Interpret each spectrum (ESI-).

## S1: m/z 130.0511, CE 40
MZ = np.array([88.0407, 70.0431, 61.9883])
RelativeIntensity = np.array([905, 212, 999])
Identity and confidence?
Ion formula C5H8NO3-; adduct and structure open. Confidence 0.98. RT 4.3 min.
Fragment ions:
88.0407 C3H6NO2- (loss of C2H2O)

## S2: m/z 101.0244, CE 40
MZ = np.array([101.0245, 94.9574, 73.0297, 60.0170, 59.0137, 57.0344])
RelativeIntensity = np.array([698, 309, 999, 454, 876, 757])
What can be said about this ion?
Ion formula C4H5O3-; adduct and structure open. Confidence 1.00. RT 4.3 min.
Fragment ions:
57.0344 C3H5O- (loss of CO2)
59.0137 C2H3O2- (loss of C2H2O)
73.0297 C3H5O2- (loss of CO)
101.0245 C4H5O3- (precursor)

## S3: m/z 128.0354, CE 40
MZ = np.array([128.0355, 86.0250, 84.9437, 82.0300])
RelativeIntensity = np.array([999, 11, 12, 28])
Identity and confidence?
Ion formula C5H6NO3-; adduct and structure open. Confidence 1.00. RT 4.3 min.
Fragment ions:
82.0300 C4H4NO- (loss of CH2O2)
86.0250 C3H4NO2- (loss of C2H2O)
128.0355 C5H6NO3- (precursor)

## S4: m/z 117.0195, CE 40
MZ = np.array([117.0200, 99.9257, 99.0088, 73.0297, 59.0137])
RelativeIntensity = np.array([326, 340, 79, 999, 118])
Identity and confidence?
Ion formula C4H5O4-; adduct and structure open. Confidence 1.00. RT 4.4 min.
Fragment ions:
59.0137 C2H3O2- (loss of C2H2O2)
73.0297 C3H5O2- (loss of CO2)
99.0088 C4H3O3- (loss of H2O)
117.0200 C4H5O4- (precursor)

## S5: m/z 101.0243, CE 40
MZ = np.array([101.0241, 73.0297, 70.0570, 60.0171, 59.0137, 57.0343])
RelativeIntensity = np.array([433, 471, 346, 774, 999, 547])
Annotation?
Ion formula C4H5O3-; adduct and structure open. Confidence 1.00. RT 4.5 min.
Fragment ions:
57.0343 C3H5O- (loss of CO2)
59.0137 C2H3O2- (loss of C2H2O)
73.0297 C3H5O2- (loss of CO)
101.0241 C4H5O3- (precursor)

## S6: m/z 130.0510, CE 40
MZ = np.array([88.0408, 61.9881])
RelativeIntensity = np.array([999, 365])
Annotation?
Ion formula C5H8NO3-; adduct and structure open. Confidence 0.99. RT 4.6 min.
Fragment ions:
88.0408 C3H6NO2- (loss of C2H2O)

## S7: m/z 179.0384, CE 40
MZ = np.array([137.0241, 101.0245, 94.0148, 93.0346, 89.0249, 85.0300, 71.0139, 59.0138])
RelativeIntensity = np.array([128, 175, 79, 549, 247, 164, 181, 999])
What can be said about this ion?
Tentative composition C6H11O4S-. Confidence 0.78. RT 4.6 min.
Fragment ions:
59.0138 C2H3O2-
71.0139 C3H3O2-
85.0300 C4H5O2- (loss of C2H6O2S)
89.0249 C3H5O3- (loss of C3H6OS)
93.0346 C6H5O- (loss of H6O3S)
101.0245 C4H5O3- (loss of C2H6OS)

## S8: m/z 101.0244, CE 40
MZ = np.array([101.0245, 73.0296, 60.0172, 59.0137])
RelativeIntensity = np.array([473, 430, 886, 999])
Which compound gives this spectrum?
Ion formula C4H5O3-; adduct and structure open. Confidence 1.00. RT 4.7 min.
Fragment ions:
59.0137 C2H3O2- (loss of C2H2O)
73.0296 C3H5O2- (loss of CO)
101.0245 C4H5O3- (precursor)

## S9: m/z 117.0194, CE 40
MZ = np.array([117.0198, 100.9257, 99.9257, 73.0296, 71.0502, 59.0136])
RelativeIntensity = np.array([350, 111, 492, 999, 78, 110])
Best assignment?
Ion formula C4H5O4-; adduct and structure open. Confidence 1.00. RT 4.8 min.
Fragment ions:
59.0136 C2H3O2- (loss of C2H2O2)
73.0296 C3H5O2- (loss of CO2)
117.0198 C4H5O4- (precursor)

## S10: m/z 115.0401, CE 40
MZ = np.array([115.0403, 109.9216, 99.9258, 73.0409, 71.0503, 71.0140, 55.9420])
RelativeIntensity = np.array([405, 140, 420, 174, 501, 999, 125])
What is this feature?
Ion formula C5H7O3-; adduct and structure open. Confidence 1.00. RT 4.8 min.
Fragment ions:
71.0140 C3H3O2- (loss of C2H4O)
71.0503 C4H7O- (loss of CO2)
115.0403 C5H7O3- (precursor)

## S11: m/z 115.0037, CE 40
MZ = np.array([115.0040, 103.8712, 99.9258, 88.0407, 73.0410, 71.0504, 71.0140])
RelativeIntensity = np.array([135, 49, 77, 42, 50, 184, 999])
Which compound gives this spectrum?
Likely formula C4H4O4 ([M-H]-, ion C4H3O4-). Confidence 0.96. RT 4.8 min.
Fragment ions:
71.0140 C3H3O2- (loss of CO2)
115.0040 C4H3O4- (precursor)
Candidates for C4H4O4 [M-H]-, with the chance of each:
Fumaric acid, O=C(O)C=CC(=O)O: 19%
3-hydroxy-4-oxobut-2-enoic acid, O=CC(O)=CC(=O)O: 7%
2-oxooxetane-3-carboxylic acid, O=C(O)C1COC1=O: 3%
not listed: 71%

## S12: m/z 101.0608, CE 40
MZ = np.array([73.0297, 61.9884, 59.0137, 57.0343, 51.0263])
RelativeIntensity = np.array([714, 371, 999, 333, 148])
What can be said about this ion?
Ion formula C5H9O2-; adduct and structure open. Confidence 1.00. RT 4.9 min.
Fragment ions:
57.0343 C3H5O- (loss of C2H4O)
59.0137 C2H3O2- (loss of C3H6)
73.0297 C3H5O2- (loss of C2H4)

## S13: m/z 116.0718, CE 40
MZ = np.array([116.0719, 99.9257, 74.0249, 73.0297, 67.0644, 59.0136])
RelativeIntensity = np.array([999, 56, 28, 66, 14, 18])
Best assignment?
Ion formula C5H10NO2-; adduct and structure open. Confidence 1.00. RT 4.9 min.
Fragment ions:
59.0136 C2H3O2- (loss of C3H7N)
73.0297 C3H5O2- (loss of C2H5N)
74.0249 C2H4NO2- (loss of C3H6)
116.0719 C5H10NO2- (precursor)

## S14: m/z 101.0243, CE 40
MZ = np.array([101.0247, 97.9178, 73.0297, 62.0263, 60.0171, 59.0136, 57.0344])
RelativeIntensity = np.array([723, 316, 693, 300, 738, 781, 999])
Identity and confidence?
Ion formula C4H5O3-; adduct and structure open. Confidence 1.00. RT 4.9 min.
Fragment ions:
57.0344 C3H5O- (loss of CO2)
59.0136 C2H3O2- (loss of C2H2O)
73.0297 C3H5O2- (loss of CO)
101.0247 C4H5O3- (precursor)

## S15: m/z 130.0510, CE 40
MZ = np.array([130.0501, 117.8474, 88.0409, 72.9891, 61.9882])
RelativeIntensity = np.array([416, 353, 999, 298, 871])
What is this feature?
Ion formula C5H8NO3-; adduct and structure open. Confidence 1.00. RT 4.9 min.
Fragment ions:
88.0409 C3H6NO2- (loss of C2H2O)
130.0501 C5H8NO3- (precursor)

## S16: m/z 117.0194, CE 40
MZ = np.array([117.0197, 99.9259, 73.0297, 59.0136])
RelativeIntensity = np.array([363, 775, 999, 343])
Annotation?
Ion formula C4H5O4-; adduct and structure open. Confidence 1.00. RT 5.0 min.
Fragment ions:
59.0136 C2H3O2- (loss of C2H2O2)
73.0297 C3H5O2- (loss of CO2)
117.0197 C4H5O4- (precursor)

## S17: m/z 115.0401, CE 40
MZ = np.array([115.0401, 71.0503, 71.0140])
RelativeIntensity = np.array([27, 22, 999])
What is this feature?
Ion formula C5H7O3-; adduct and structure open. Confidence 1.00. RT 5.0 min.
Fragment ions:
71.0140 C3H3O2- (loss of C2H4O)
115.0401 C5H7O3- (precursor)

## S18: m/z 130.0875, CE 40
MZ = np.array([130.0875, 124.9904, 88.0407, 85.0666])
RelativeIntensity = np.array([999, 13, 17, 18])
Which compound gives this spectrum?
Ion formula C6H12NO2-; adduct and structure open. Confidence 0.98. RT 5.0 min.
Fragment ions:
85.0666 C5H9O- (loss of CH3NO)
88.0407 C3H6NO2- (loss of C3H6)
130.0875 C6H12NO2- (precursor)

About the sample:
Species: Mus musculus
Acquired on: Thermo Q Exactive Plus Orbitrap
Sample: material: bone marrow-derived macrophages; treatment: untreated; genotype: ApoE knockout; chromatography: HILIC; XBridge Amide (100 x 4.6mm, 3.5um)
Study: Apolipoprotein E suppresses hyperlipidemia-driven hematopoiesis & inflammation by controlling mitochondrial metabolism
